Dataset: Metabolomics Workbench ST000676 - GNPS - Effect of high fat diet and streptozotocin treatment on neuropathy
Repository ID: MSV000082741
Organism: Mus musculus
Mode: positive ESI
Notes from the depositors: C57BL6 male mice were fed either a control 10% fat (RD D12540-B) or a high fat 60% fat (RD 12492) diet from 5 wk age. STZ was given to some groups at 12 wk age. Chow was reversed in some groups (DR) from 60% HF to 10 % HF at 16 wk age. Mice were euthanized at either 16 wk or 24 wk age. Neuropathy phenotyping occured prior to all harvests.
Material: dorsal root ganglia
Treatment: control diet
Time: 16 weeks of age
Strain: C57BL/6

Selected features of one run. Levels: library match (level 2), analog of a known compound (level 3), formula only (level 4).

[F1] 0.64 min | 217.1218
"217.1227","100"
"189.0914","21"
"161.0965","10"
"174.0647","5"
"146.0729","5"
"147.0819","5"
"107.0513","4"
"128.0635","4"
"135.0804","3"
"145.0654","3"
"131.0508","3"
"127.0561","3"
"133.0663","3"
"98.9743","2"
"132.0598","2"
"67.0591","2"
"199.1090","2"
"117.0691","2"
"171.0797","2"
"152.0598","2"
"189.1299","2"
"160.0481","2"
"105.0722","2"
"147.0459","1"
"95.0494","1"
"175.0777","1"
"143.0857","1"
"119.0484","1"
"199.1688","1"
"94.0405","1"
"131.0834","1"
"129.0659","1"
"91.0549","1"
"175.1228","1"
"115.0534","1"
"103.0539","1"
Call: The ion is C14H17O2+.

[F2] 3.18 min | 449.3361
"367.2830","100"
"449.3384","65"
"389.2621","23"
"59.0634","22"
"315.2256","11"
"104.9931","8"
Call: The ion is C26H45N2O4+. Another ion of the same compound would help confirm this.

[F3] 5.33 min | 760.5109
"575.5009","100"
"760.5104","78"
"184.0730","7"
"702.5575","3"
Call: The ion is C40H75NO10P+.

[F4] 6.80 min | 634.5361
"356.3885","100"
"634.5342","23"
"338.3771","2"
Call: The ion is C37H73NNaO5+. Another ion of the same compound would help confirm this.

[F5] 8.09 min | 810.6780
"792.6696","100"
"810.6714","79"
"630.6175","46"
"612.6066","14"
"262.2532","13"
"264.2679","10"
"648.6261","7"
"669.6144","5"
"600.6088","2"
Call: Tentative: HexCer 42:2;O2 (C48H91NO8, [M+H]+). Only the total of carbons and double bonds is known.

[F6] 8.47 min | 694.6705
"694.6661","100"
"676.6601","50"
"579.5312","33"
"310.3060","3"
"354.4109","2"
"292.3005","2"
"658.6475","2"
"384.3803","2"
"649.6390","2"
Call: The ion is C44H88NO4+. Class: Sphingolipids.

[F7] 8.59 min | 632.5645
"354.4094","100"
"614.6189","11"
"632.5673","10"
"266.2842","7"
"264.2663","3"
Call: Unassigned.

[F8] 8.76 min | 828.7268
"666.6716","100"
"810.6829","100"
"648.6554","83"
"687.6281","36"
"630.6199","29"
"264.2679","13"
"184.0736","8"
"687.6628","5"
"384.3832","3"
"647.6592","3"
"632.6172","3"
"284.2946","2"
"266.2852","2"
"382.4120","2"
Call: Likely formula C49H97NO8 ([M+H]+, ion C49H98NO8+).

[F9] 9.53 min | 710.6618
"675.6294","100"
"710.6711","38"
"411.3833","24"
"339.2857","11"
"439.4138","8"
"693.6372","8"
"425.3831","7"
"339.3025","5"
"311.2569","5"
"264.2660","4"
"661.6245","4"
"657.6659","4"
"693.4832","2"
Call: Likely formula C44H84O5 ([M+NH4]+, ion C44H88NO5+).

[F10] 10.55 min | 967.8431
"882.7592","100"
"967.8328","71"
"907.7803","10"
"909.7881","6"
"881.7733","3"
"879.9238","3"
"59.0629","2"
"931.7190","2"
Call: The ion is C61H111N2O6+. Another ion of the same compound would help confirm this.

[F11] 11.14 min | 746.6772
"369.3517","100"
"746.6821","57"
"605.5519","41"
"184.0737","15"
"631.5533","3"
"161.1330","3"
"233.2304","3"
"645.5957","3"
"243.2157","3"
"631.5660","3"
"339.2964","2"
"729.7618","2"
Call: The ion is C51H88NO2+. Class: Steroids and steroid derivatives.

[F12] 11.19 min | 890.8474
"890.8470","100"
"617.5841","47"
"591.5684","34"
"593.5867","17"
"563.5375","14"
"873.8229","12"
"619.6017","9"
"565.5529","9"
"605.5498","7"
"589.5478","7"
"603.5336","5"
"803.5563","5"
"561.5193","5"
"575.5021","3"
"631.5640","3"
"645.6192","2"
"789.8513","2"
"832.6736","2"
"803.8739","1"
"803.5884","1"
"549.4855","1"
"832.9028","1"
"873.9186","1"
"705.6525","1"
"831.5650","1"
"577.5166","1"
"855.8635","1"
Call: Formula C57H108O5 ([M+NH4]+), rings plus double bonds: 4. No structure assigned.

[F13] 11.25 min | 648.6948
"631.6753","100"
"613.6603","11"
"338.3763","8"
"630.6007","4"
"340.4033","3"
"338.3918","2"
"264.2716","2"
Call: The ion is C44H90NO+.

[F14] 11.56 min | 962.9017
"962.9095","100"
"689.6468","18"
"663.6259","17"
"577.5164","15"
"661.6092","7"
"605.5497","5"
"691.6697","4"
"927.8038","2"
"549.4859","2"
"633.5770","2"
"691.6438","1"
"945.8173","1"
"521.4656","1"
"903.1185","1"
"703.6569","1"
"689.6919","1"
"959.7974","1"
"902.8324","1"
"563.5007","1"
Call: Ion formula probably C61H120NO6+.
